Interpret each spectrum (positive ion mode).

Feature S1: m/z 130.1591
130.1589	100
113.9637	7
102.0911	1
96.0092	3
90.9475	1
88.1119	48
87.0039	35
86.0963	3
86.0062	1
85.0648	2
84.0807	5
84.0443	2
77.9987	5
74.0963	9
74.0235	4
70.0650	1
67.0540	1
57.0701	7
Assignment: Ion formula C8H20N+; adduct and structure open. Likely class: Organonitrogen compounds. Elutes at 510 s.

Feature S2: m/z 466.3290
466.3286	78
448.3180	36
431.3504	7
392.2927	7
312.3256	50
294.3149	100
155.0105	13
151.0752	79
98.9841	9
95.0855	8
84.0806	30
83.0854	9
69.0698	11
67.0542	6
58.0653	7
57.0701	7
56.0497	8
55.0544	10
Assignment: Likely formula C23H48NO6P ([M+H]+, ion C23H49NO6P+). Likely class: Glycerophospholipids. Elutes at 510 s.

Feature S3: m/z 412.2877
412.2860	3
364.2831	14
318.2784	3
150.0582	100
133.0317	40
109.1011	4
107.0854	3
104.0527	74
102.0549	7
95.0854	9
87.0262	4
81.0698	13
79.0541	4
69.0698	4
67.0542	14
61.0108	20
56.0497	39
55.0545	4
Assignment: FA 18:2 amide of methionine, C23H41NO3S, [M+H]+ (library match). The chain is known only by its carbons and double bonds. Belongs to N-acyl amide. Elutes at 510 s.

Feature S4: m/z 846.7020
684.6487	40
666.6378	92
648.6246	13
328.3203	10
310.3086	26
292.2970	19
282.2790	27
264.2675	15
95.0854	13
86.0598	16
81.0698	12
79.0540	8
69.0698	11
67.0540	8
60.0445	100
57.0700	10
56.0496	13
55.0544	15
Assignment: Likely formula C48H95NO10 ([M+H]+, ion C48H96NO10+). Likely class: Sphingolipids. Elutes at 511 s.

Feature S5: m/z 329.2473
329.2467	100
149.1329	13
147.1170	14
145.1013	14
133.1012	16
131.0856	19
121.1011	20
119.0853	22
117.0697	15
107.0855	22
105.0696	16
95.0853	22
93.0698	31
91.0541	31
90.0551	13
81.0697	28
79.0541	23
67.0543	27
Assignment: Ion formula C22H33O2+; adduct and structure open. Likely class: Fatty Acyls. Elutes at 511 s.

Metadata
Organism or sample type: Mus musculus
Acquired on: Q Exactive
Study: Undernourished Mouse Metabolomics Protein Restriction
